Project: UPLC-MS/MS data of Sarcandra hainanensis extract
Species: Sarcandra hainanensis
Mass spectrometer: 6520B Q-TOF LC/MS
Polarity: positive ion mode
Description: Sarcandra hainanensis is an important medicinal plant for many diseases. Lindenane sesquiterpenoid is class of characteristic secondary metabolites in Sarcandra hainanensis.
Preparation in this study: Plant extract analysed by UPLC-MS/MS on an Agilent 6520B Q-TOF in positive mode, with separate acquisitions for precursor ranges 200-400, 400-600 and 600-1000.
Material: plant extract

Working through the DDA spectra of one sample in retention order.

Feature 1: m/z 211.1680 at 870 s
55.055[22.4] C4H7+ (C9H16O2 lost);57.071[7.1] C4H9+ (C9H14O2 lost);67.055[36.9] C5H7+ (C8H16O2 lost);69.034[13.1] C4H5O+ (C9H18O lost);69.070[23.4] C5H9+ (C8H14O2 lost);79.055[6.7] C6H7+ (C7H16O2 lost);81.070[38.8] C6H9+ (C7H14O2 lost);83.049[15.1] C5H7O+ (C8H16O lost);83.085[11.6] C6H11+ (C7H12O2 lost);85.064[6.3] C5H9O+ (C8H14O lost);91.054[6.5] C7H7+ (C6H16O2 lost);93.070[14.0] C7H9+ (C6H14O2 lost);95.085[46.7] C7H11+ (C6H12O2 lost);96.089[4.4];105.069[11.0] C8H9+ (C5H14O2 lost);107.084[29.5] C8H11+ (C5H12O2 lost);109.063[12.3] C7H9O+ (C6H14O lost);109.100[100.0] C8H13+ (C5H10O2 lost);110.104[8.6];119.084[18.6];121.102[9.3];123.080[14.7] C8H11O+ (C5H12O lost);123.113[13.5];133.100[14.0];135.116[37.6] C10H15+ (C3H8O2 lost);137.097[9.1] C9H13O+ (C4H10O lost);151.111[13.8] C10H15O+ (C3H8O lost);151.145[8.4].
Annotation: The ion is C13H23O2+.

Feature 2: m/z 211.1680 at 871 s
53.039[5.2] C4H5+ (C9H18O2 lost);55.055[71.3] C4H7+ (C9H16O2 lost);57.071[9.3];67.054[100.0] C5H7+ (C8H16O2 lost);68.058[5.4];69.034[20.6] C4H5O+ (C9H18O lost);69.070[22.4] C5H9+ (C8H14O2 lost);71.049[6.7] C4H7O+ (C9H16O lost);77.038[9.1] C6H5+ (C7H18O2 lost);79.055[25.8] C6H7+ (C7H16O2 lost);81.070[63.5] C6H9+ (C7H14O2 lost);83.049[10.3] C5H7O+ (C8H16O lost);83.083[6.0];91.054[29.9] C7H7+ (C6H16O2 lost);93.070[20.8] C7H9+ (C6H14O2 lost);95.085[47.0] C7H11+ (C6H12O2 lost);105.070[22.4] C8H9+ (C5H14O2 lost);107.085[32.8] C8H11+ (C5H12O2 lost);108.089[5.2];109.064[12.3] C7H9O+ (C6H14O lost);109.101[55.7] C8H13+ (C5H10O2 lost);119.085[15.5];121.100[6.0];123.079[13.5] C8H11O+ (C5H12O lost);123.111[8.0];133.101[8.9];135.114[5.8];151.109[7.5].
Annotation: The ion is C13H23O2+.

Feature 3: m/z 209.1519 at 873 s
55.054[28.3] C4H7+ (C9H14O2 lost);67.054[34.4] C5H7+ (C8H14O2 lost);69.034[16.7] C4H5O+ (C9H16O lost);69.071[17.8] C5H9+ (C8H12O2 lost);71.049[18.1] C4H7O+ (C9H14O lost);81.070[50.0] C6H9+ (C7H12O2 lost);83.049[17.2] C5H7O+ (C8H14O lost);85.064[14.1] C5H9O+ (C8H12O lost);91.053[16.7] C7H7+ (C6H14O2 lost);93.070[32.8] C7H9+ (C6H12O2 lost);95.085[53.1] C7H11+ (C6H10O2 lost);105.069[72.3] C8H9+ (C5H12O2 lost);107.085[59.3] C8H11+ (C5H10O2 lost);109.063[20.3];109.100[100.0] C8H13+ (C5H8O2 lost);119.085[37.6] C9H11+ (C4H10O2 lost);121.100[33.9];123.079[21.1] C8H11O+ (C5H10O lost);123.114[14.8];133.101[23.7];135.115[47.7] C10H15+ (C3H6O2 lost);137.096[16.7] C9H13O+ (C4H8O lost);147.115[66.4] C11H15+ (C2H6O2 lost);149.131[19.8] C11H17+ (C2H4O2 lost);151.114[45.3];163.148[14.9] C12H19+ (CH2O2 lost);173.132[22.4] C13H17+ (2 H2O lost);191.141[26.2] C13H19O+ (H2O lost).
Annotation: The ion is C13H21O2+.

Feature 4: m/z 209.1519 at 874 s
55.018[7.5] C3H3O+ (C10H18O lost);55.055[52.3] C4H7+ (C9H14O2 lost);57.068[8.6] C4H9+ (C9H12O2 lost);67.055[76.5] C5H7+ (C8H14O2 lost);69.034[13.7] C4H5O+ (C9H16O lost);69.070[15.2] C5H9+ (C8H12O2 lost);71.048[10.7] C4H7O+ (C9H14O lost);77.039[13.9] C6H5+ (C7H16O2 lost);79.056[23.7];81.070[49.4] C6H9+ (C7H12O2 lost);83.050[7.7] C5H7O+ (C8H14O lost);91.054[35.7] C7H7+ (C6H14O2 lost);93.069[30.4] C7H9+ (C6H12O2 lost);95.085[23.9] C7H11+ (C6H10O2 lost);105.069[100.0] C8H9+ (C5H12O2 lost);106.072[8.2];107.085[37.4] C8H11+ (C5H10O2 lost);109.064[9.5] C7H9O+ (C6H12O lost);109.100[34.9] C8H13+ (C5H8O2 lost);119.085[34.9] C9H11+ (C4H10O2 lost);121.101[14.4];123.077[7.3];131.084[16.0];133.099[8.4];145.100[8.8];147.115[13.3];149.130[6.1];151.112[15.5] C10H15O+ (C3H6O lost).
Annotation: The ion is C13H21O2+.

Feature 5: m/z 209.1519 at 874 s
53.039[8.1] C4H5+ (C9H16O2 lost);55.019[10.2] C3H3O+ (C10H18O lost);55.055[73.2] C4H7+ (C9H14O2 lost);65.040[13.5] C5H5+ (C8H16O2 lost);67.055[53.6] C5H7+ (C8H14O2 lost);69.034[12.7] C4H5O+ (C9H16O lost);69.070[10.0] C5H9+ (C8H12O2 lost);71.048[12.4] C4H7O+ (C9H14O lost);77.038[52.5] C6H5+ (C7H16O2 lost);78.044[6.5];79.053[62.2] C6H7+ (C7H14O2 lost);81.069[40.6] C6H9+ (C7H12O2 lost);91.054[76.8] C7H7+ (C6H14O2 lost);92.058[8.8];93.069[25.9] C7H9+ (C6H12O2 lost);95.085[15.1] C7H11+ (C6H10O2 lost);103.054[17.8] C8H7+ (C5H14O2 lost);105.069[100.0] C8H9+ (C5H12O2 lost);106.072[14.1];107.047[7.9];107.085[17.6] C8H11+ (C5H10O2 lost);109.100[13.3] C8H13+ (C5H8O2 lost);115.054[8.6];117.069[12.2];119.084[27.8] C9H11+ (C4H10O2 lost);123.078[7.2];129.070[7.2];143.081[8.0].
Annotation: The ion is C13H21O2+.

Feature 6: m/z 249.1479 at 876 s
55.055[20.2] C4H7+ (C11H14O3 lost);79.055[18.8] C6H7+ (C9H14O3 lost);81.069[36.0] C6H9+ (C9H12O3 lost);91.055[39.1] C7H7+ (C8H14O3 lost);93.070[36.2] C7H9+ (C8H12O3 lost);95.085[32.8] C7H11+ (C8H10O3 lost);105.070[76.2] C8H9+ (C7H12O3 lost);107.085[39.0] C8H11+ (C7H10O3 lost);117.070[21.5] C9H9+ (C6H12O3 lost);119.085[55.9] C9H11+ (C6H10O3 lost);128.062[20.8];129.069[42.9];131.084[61.0];133.100[27.0];142.076[38.3];143.084[88.4] C11H11+ (C4H10O3 lost);144.090[22.5];145.100[84.7];147.114[25.9];151.074[20.6] C9H11O2+ (C6H10O lost);156.091[28.1];157.100[100.0] C12H13+ (C3H8O3 lost);158.105[21.9];159.114[23.7];170.106[44.3];185.132[94.9] C14H17+ (CH2O2 + H2O lost);213.126[28.2] C15H17O+ (2 H2O lost);231.139[33.2] C15H19O2+ (H2O lost).
Annotation: The ion is C15H21O3+.

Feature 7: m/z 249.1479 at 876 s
55.055[33.8] C4H7+ (C11H14O3 lost);67.055[24.4] C5H7+ (C10H14O3 lost);77.039[20.6] C6H5+ (C9H16O3 lost);79.055[52.0] C6H7+ (C9H14O3 lost);81.069[37.6] C6H9+ (C9H12O3 lost);91.055[92.8] C7H7+ (C8H14O3 lost);93.070[35.9] C7H9+ (C8H12O3 lost);95.085[32.9] C7H11+ (C8H10O3 lost);105.070[100.0] C8H9+ (C7H12O3 lost);107.084[36.1] C8H11+ (C7H10O3 lost);115.053[33.9] C9H7+ (C6H14O3 lost);117.069[55.5] C9H9+ (C6H12O3 lost);119.085[61.8] C9H11+ (C6H10O3 lost);128.061[61.6];129.069[59.3];130.077[27.1];131.084[35.3];133.098[27.1];141.068[41.0];142.076[83.2];143.084[79.3] C11H11+ (C4H10O3 lost);144.090[17.9];145.099[51.5];147.107[17.1];155.085[44.2] C12H11+ (C3H10O3 lost);156.090[33.4];157.099[49.3] C12H13+ (C3H8O3 lost);170.106[29.4].
Annotation: Likely formula C15H20O3 ([M+H]+, ion C15H21O3+).

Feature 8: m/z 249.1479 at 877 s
55.019[11.3] C3H3O+ (C12H18O2 lost);55.055[26.3] C4H7+ (C11H14O3 lost);67.055[28.7] C5H7+ (C10H14O3 lost);77.039[48.8] C6H5+ (C9H16O3 lost);79.055[42.3] C6H7+ (C9H14O3 lost);81.070[20.9] C6H9+ (C9H12O3 lost);91.054[100.0] C7H7+ (C8H14O3 lost);92.056[8.2];93.070[17.1] C7H9+ (C8H12O3 lost);95.086[16.4] C7H11+ (C8H10O3 lost);103.054[16.6] C8H7+ (C7H14O3 lost);105.069[69.9] C8H9+ (C7H12O3 lost);115.053[35.0] C9H7+ (C6H14O3 lost);116.060[17.0];117.069[28.6] C9H9+ (C6H12O3 lost);119.085[25.9] C9H11+ (C6H10O3 lost);127.053[17.2] C10H7+ (C5H14O3 lost);128.061[76.9];129.068[53.9];130.076[23.5];131.085[17.7];141.069[47.2];142.076[48.6];143.084[21.4] C11H11+ (C4H10O3 lost);145.097[11.7];155.084[33.5] C12H11+ (C3H10O3 lost);156.091[9.9];170.106[8.4].
Annotation: Likely formula C15H20O3 ([M+H]+, ion C15H21O3+). Likely class: Prenol lipids.

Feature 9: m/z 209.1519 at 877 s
55.054[15.5] C4H7+ (C9H14O2 lost);67.055[12.4] C5H7+ (C8H14O2 lost);69.071[11.7] C5H9+ (C8H12O2 lost);71.051[13.6];79.054[7.9] C6H7+ (C7H14O2 lost);81.070[17.3] C6H9+ (C7H12O2 lost);85.065[14.2] C5H9O+ (C8H12O lost);91.055[10.5] C7H7+ (C6H14O2 lost);93.069[19.9] C7H9+ (C6H12O2 lost);95.084[14.1] C7H11+ (C6H10O2 lost);105.069[100.0] C8H9+ (C5H12O2 lost);107.085[46.4] C8H11+ (C5H10O2 lost);109.100[32.8] C8H13+ (C5H8O2 lost);119.084[27.1] C9H11+ (C4H10O2 lost);121.100[23.8];131.085[13.6];133.101[16.1];135.080[6.4] C9H11O+ (C4H10O lost);135.116[16.5] C10H15+ (C3H6O2 lost);145.098[12.0];147.116[98.6] C11H15+ (C2H6O2 lost);148.118[12.9];149.130[22.7];151.110[17.9] C10H15O+ (C3H6O lost);163.147[20.6] C12H19+ (CH2O2 lost);173.131[32.4] C13H17+ (2 H2O lost);191.141[32.5] C13H19O+ (H2O lost);192.145[6.6].
Annotation: The ion is C13H21O2+.

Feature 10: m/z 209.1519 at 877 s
55.018[9.0] C3H3O+ (C10H18O lost);55.055[21.8] C4H7+ (C9H14O2 lost);67.055[21.5] C5H7+ (C8H14O2 lost);69.033[4.2] C4H5O+ (C9H16O lost);69.069[9.4] C5H9+ (C8H12O2 lost);71.049[6.5] C4H7O+ (C9H14O lost);77.039[7.7] C6H5+ (C7H16O2 lost);79.054[19.3] C6H7+ (C7H14O2 lost);81.070[19.6] C6H9+ (C7H12O2 lost);91.054[34.4] C7H7+ (C6H14O2 lost);93.070[25.7] C7H9+ (C6H12O2 lost);95.086[9.8] C7H11+ (C6H10O2 lost);105.070[100.0] C8H9+ (C5H12O2 lost);106.072[8.4];107.086[23.6] C8H11+ (C5H10O2 lost);109.064[4.8] C7H9O+ (C6H12O lost);109.100[10.0] C8H13+ (C5H8O2 lost);117.069[5.1];119.084[30.0] C9H11+ (C4H10O2 lost);121.101[10.6];129.067[5.5];131.085[11.6];133.100[6.1];145.100[6.7];147.115[19.5] C11H15+ (C2H6O2 lost);149.132[5.0] C11H17+ (C2H4O2 lost);151.110[5.0] C10H15O+ (C3H6O lost);158.109[4.5].
Annotation: The ion is C13H21O2+.

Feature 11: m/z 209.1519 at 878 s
53.039[3.4];55.018[6.2] C3H3O+ (C10H18O lost);55.055[37.7] C4H7+ (C9H14O2 lost);65.039[7.5] C5H5+ (C8H16O2 lost);67.055[27.0] C5H7+ (C8H14O2 lost);69.069[3.9];71.050[5.9];77.038[34.9] C6H5+ (C7H16O2 lost);79.054[44.7] C6H7+ (C7H14O2 lost);80.057[3.4];81.069[16.5] C6H9+ (C7H12O2 lost);91.055[64.4] C7H7+ (C6H14O2 lost);92.058[5.6];93.070[27.5] C7H9+ (C6H12O2 lost);95.085[4.9] C7H11+ (C6H10O2 lost);103.053[15.5] C8H7+ (C5H14O2 lost);105.069[100.0] C8H9+ (C5H12O2 lost);106.073[10.1];107.084[16.8] C8H11+ (C5H10O2 lost);115.052[5.7];116.065[4.1];117.070[13.0];119.084[22.4] C9H11+ (C4H10O2 lost);128.062[6.9];129.069[7.3];131.085[5.8];133.096[3.6];143.085[5.9] C11H11+ (C2H10O2 lost).
Annotation: The ion is C13H21O2+.

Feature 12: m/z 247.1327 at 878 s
81.070[44.7] C6H9+ (C9H10O3 lost);91.053[48.5] C7H7+ (C8H12O3 lost);95.083[25.0];105.069[79.7] C8H9+ (C7H10O3 lost);107.085[73.1] C8H11+ (C7H8O3 lost);109.062[21.9];117.070[28.6] C9H9+ (C6H10O3 lost);119.084[54.6] C9H11+ (C6H8O3 lost);131.085[72.6];133.099[44.5];142.076[42.5];143.084[88.6] C11H11+ (C4H8O3 lost);145.099[80.5];147.114[21.7];155.085[25.8] C12H11+ (C3H8O3 lost);157.100[100.0] C12H13+ (C3H6O3 lost);159.078[21.9];159.115[42.2] C12H15+ (C3H4O3 lost);170.108[40.6];171.114[29.0];173.118[28.9];183.114[23.7];185.129[82.4];201.127[25.5] C14H17O+ (CH2O2 lost);213.124[28.4];229.122[27.0] C15H17O2+ (H2O lost);231.137[43.7];247.131[31.4] precursor.
Annotation: The ion is C15H19O3+.

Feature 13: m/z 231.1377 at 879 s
67.052[22.8];79.052[32.7] C6H7+ (C9H12O2 lost);81.069[72.0] C6H9+ (C9H10O2 lost);91.054[26.0] C7H7+ (C8H12O2 lost);95.085[100.0] C7H11+ (C8H8O2 lost);105.069[61.9] C8H9+ (C7H10O2 lost);107.083[28.5];109.062[20.7];109.099[20.4] C8H13+ (C7H6O2 lost);117.072[25.0];119.085[39.6] C9H11+ (C6H8O2 lost);123.080[80.3] C8H11O+ (C7H8O lost);129.068[36.6];131.082[58.9];133.064[22.9] C9H9O+ (C6H10O lost);133.097[25.5];141.084[49.6];142.077[34.0];143.082[36.2];145.099[45.1];147.079[18.9] C10H11O+ (C5H8O lost);156.088[19.6];157.098[36.0];159.112[34.0];171.117[23.5] C13H15+ (C2H4O2 lost);173.130[30.5] C13H17+ (C2H2O2 lost);185.132[33.1] C14H17+ (CH2O2 lost);187.106[19.1].
Annotation: The ion is C15H19O2+. Likely class: Prenol lipids.

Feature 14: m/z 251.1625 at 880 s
67.055[22.6] C5H7+ (C10H16O3 lost);71.050[32.2] C4H7O+ (C11H16O2 lost);81.070[43.5] C6H9+ (C9H14O3 lost);91.052[26.6] C7H7+ (C8H16O3 lost);93.069[44.4] C7H9+ (C8H14O3 lost);95.085[100.0] C7H11+ (C8H12O3 lost);97.065[24.2] C6H9O+ (C9H14O2 lost);105.068[55.2] C8H9+ (C7H14O3 lost);107.085[45.3] C8H11+ (C7H12O3 lost);109.066[21.4] C7H9O+ (C8H14O2 lost);111.079[21.5] C7H11O+ (C8H12O2 lost);119.083[46.2];121.099[37.1];123.079[56.9] C8H11O+ (C7H12O2 lost);131.085[34.2];133.101[42.3];135.081[24.8] C9H11O+ (C6H12O2 lost);141.091[70.0] C8H13O2+ (C7H10O lost);145.100[39.5];147.115[35.8] C11H15+ (C4H8O3 lost);149.094[23.3] C10H13O+ (C5H10O2 lost);151.076[23.8] C9H11O2+ (C6H12O lost);151.105[22.7];157.099[42.4] C12H13+ (C3H10O3 lost);159.114[29.5];173.127[33.1];175.111[40.3] C12H15O+ (C3H8O2 lost);186.135[21.3].
Annotation: Likely formula C15H22O3 ([M+H]+, ion C15H23O3+).

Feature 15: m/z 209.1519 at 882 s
55.018[5.7] C3H3O+ (C10H18O lost);55.055[8.4] C4H7+ (C9H14O2 lost);67.055[13.6] C5H7+ (C8H14O2 lost);69.070[11.1] C5H9+ (C8H12O2 lost);71.050[7.9];81.070[12.7] C6H9+ (C7H12O2 lost);85.065[9.0] C5H9O+ (C8H12O lost);91.054[14.6] C7H7+ (C6H14O2 lost);93.070[27.1] C7H9+ (C6H12O2 lost);95.087[9.8];105.069[100.0] C8H9+ (C5H12O2 lost);106.074[7.6];107.085[29.9] C8H11+ (C5H10O2 lost);109.100[14.9] C8H13+ (C5H8O2 lost);119.084[20.9] C9H11+ (C4H10O2 lost);121.100[20.8];123.083[5.8];131.085[12.6];133.100[19.8];135.115[8.9] C10H15+ (C3H6O2 lost);145.100[13.2];147.115[71.8] C11H15+ (C2H6O2 lost);148.120[12.6];149.093[5.9];149.131[24.0] C11H17+ (C2H4O2 lost);163.147[18.9] C12H19+ (CH2O2 lost);173.131[31.5] C13H17+ (2 H2O lost);191.142[27.4] C13H19O+ (H2O lost).
Annotation: The ion is C13H21O2+.

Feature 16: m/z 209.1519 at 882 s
55.020[5.2];55.055[21.9] C4H7+ (C9H14O2 lost);67.054[16.1] C5H7+ (C8H14O2 lost);69.070[7.3] C5H9+ (C8H12O2 lost);71.049[4.6] C4H7O+ (C9H14O lost);77.038[8.8] C6H5+ (C7H16O2 lost);79.055[12.7] C6H7+ (C7H14O2 lost);81.070[14.9] C6H9+ (C7H12O2 lost);91.054[25.4] C7H7+ (C6H14O2 lost);92.058[4.3];93.070[24.7] C7H9+ (C6H12O2 lost);95.085[6.7] C7H11+ (C6H10O2 lost);103.054[3.6];105.069[100.0] C8H9+ (C5H12O2 lost);106.074[8.9];107.085[28.7] C8H11+ (C5H10O2 lost);109.102[5.3] C8H13+ (C5H8O2 lost);117.068[4.5];119.086[24.6] C9H11+ (C4H10O2 lost);121.099[9.8];131.084[8.2];133.104[4.5];135.113[4.5];143.086[4.0] C11H11+ (C2H10O2 lost);144.091[3.6];147.115[14.6] C11H15+ (C2H6O2 lost);149.132[4.4] C11H17+ (C2H4O2 lost);173.126[3.6].
Annotation: The ion is C13H21O2+.

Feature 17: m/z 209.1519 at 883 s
53.036[4.6];55.019[10.7] C3H3O+ (C10H18O lost);55.054[28.9] C4H7+ (C9H14O2 lost);65.037[12.3] C5H5+ (C8H16O2 lost);67.055[33.7] C5H7+ (C8H14O2 lost);69.034[4.1] C4H5O+ (C9H16O lost);69.071[6.5] C5H9+ (C8H12O2 lost);71.052[5.3];77.039[47.5] C6H5+ (C7H16O2 lost);78.044[6.7];79.054[61.0] C6H7+ (C7H14O2 lost);81.070[21.2] C6H9+ (C7H12O2 lost);91.053[75.6] C7H7+ (C6H14O2 lost);92.056[5.7];93.070[18.9] C7H9+ (C6H12O2 lost);95.086[9.7] C7H11+ (C6H10O2 lost);103.054[15.4] C8H7+ (C5H14O2 lost);105.070[100.0] C8H9+ (C5H12O2 lost);106.072[9.7];107.086[13.3] C8H11+ (C5H10O2 lost);116.059[5.9];117.068[9.8];119.085[29.1] C9H11+ (C4H10O2 lost);121.098[7.5];128.060[5.2];129.070[9.1];131.081[7.3];143.081[6.2].
Annotation: The ion is C13H21O2+.

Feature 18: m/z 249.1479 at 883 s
81.070[33.2] C6H9+ (C9H12O3 lost);85.064[33.4] C5H9O+ (C10H12O2 lost);91.054[28.2] C7H7+ (C8H14O3 lost);93.069[38.8] C7H9+ (C8H12O3 lost);95.086[75.0] C7H11+ (C8H10O3 lost);105.070[68.3] C8H9+ (C7H12O3 lost);107.084[63.0] C8H11+ (C7H10O3 lost);109.063[27.5];119.084[51.4] C9H11+ (C6H10O3 lost);121.091[31.1];123.079[28.8] C8H11O+ (C7H10O2 lost);131.085[58.7];133.099[55.3];143.084[64.6] C11H11+ (C4H10O3 lost);145.100[96.0];147.114[51.5];149.095[27.2] C10H13O+ (C5H8O2 lost);157.100[100.0] C12H13+ (C3H8O3 lost);159.101[34.1] C8H15O3+ (C7H6 lost);161.092[29.2];171.113[36.1];173.096[41.4] C12H13O+ (C3H8O2 lost);173.126[38.1];175.109[41.0];185.132[78.3] C14H17+ (CH2O2 + H2O lost);189.125[37.1] C13H17O+ (C2H4O2 lost);213.127[50.9] C15H17O+ (2 H2O lost);231.138[63.9] C15H19O2+ (H2O lost).
Annotation: Likely formula C15H20O3 ([M+H]+, ion C15H21O3+).

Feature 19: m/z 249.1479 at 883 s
55.054[25.1] C4H7+ (C11H14O3 lost);67.055[23.8] C5H7+ (C10H14O3 lost);69.070[22.3] C5H9+ (C10H12O3 lost);79.056[33.7];81.069[38.5] C6H9+ (C9H12O3 lost);91.055[54.2] C7H7+ (C8H14O3 lost);93.069[40.7] C7H9+ (C8H12O3 lost);95.084[41.7] C7H11+ (C8H10O3 lost);105.070[100.0] C8H9+ (C7H12O3 lost);107.085[41.2] C8H11+ (C7H10O3 lost);109.064[16.6] C7H9O+ (C8H12O2 lost);117.068[29.4] C9H9+ (C6H12O3 lost);119.085[55.3] C9H11+ (C6H10O3 lost);121.086[18.6];123.079[23.7] C8H11O+ (C7H10O2 lost);128.062[30.5];129.068[29.9];131.084[36.9];133.100[25.1];141.070[20.1];142.075[38.5];143.083[46.3];144.090[16.7];145.100[47.0];155.083[18.5];156.094[20.0];157.098[42.7];159.104[18.4].
Annotation: Likely formula C15H20O3 ([M+H]+, ion C15H21O3+).

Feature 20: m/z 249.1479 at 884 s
55.054[25.8] C4H7+ (C11H14O3 lost);67.054[29.1] C5H7+ (C10H14O3 lost);71.049[12.5] C4H7O+ (C11H14O2 lost);77.038[39.8] C6H5+ (C9H16O3 lost);79.054[47.1] C6H7+ (C9H14O3 lost);81.069[28.1] C6H9+ (C9H12O3 lost);91.053[100.0] C7H7+ (C8H14O3 lost);93.069[32.7] C7H9+ (C8H12O3 lost);95.086[31.5] C7H11+ (C8H10O3 lost);103.052[13.0] C8H7+ (C7H14O3 lost);105.070[84.2] C8H9+ (C7H12O3 lost);107.084[13.2] C8H11+ (C7H10O3 lost);115.053[27.5] C9H7+ (C6H14O3 lost);116.060[16.4];117.069[22.8] C9H9+ (C6H12O3 lost);119.084[32.0] C9H11+ (C6H10O3 lost);121.087[20.4];128.061[48.1];129.068[39.5];130.075[16.2];131.083[27.9];141.070[31.9];142.075[41.8];143.083[21.5];145.097[13.2];155.084[22.7] C12H11+ (C3H10O3 lost);156.091[12.2];157.098[16.5].
Annotation: Likely formula C15H20O3 ([M+H]+, ion C15H21O3+). Likely class: Prenol lipids.

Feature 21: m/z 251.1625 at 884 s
71.050[29.2] C4H7O+ (C11H16O2 lost);81.070[46.7] C6H9+ (C9H14O3 lost);85.064[24.9] C5H9O+ (C10H14O2 lost);91.054[23.5] C7H7+ (C8H16O3 lost);93.070[39.1] C7H9+ (C8H14O3 lost);95.084[100.0] C7H11+ (C8H12O3 lost);97.062[25.8];99.043[28.9] C5H7O2+ (C10H16O lost);105.069[48.5] C8H9+ (C7H14O3 lost);107.084[47.3] C8H11+ (C7H12O3 lost);119.083[50.2];121.097[44.8];123.079[35.5] C8H11O+ (C7H12O2 lost);131.085[43.4];133.100[83.0];135.079[35.2] C9H11O+ (C6H12O2 lost);135.111[27.7];141.090[34.1] C8H13O2+ (C7H10O lost);145.100[37.2];147.115[60.9] C11H15+ (C4H8O3 lost);149.096[38.7] C10H13O+ (C5H10O2 lost);157.100[45.8] C12H13+ (C3H10O3 lost);159.115[34.7] C12H15+ (C3H8O3 lost);173.128[48.7];175.111[82.0] C12H15O+ (C3H8O2 lost);191.142[40.7] C13H19O+ (C2H4O2 lost);193.121[29.2] C12H17O2+ (C3H6O lost);215.141[25.7] C15H19O+ (2 H2O lost).
Annotation: The ion is C15H23O3+.

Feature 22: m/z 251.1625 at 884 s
55.054[34.3] C4H7+ (C11H16O3 lost);67.054[48.6] C5H7+ (C10H16O3 lost);69.034[22.1] C4H5O+ (C11H18O2 lost);69.071[24.2] C5H9+ (C10H14O3 lost);71.049[26.3] C4H7O+ (C11H16O2 lost);79.054[51.9] C6H7+ (C9H16O3 lost);81.070[56.9] C6H9+ (C9H14O3 lost);91.053[79.0] C7H7+ (C8H16O3 lost);93.070[60.6] C7H9+ (C8H14O3 lost);95.085[64.6] C7H11+ (C8H12O3 lost);105.069[100.0] C8H9+ (C7H14O3 lost);107.047[32.7];107.085[67.4] C8H11+ (C7H12O3 lost);117.071[19.0] C9H9+ (C6H14O3 lost);119.084[80.5] C9H11+ (C6H12O3 lost);121.065[19.3] C8H9O+ (C7H14O2 lost);121.100[31.9];123.080[27.0] C8H11O+ (C7H12O2 lost);129.068[18.8];131.084[43.0];133.101[34.9];135.080[21.0] C9H11O+ (C6H12O2 lost);142.074[45.3];143.082[19.5];145.099[40.5];147.116[43.8] C11H15+ (C4H8O3 lost);157.100[35.1] C12H13+ (C3H10O3 lost);158.101[18.9].
Annotation: Likely formula C15H22O3 ([M+H]+, ion C15H23O3+).
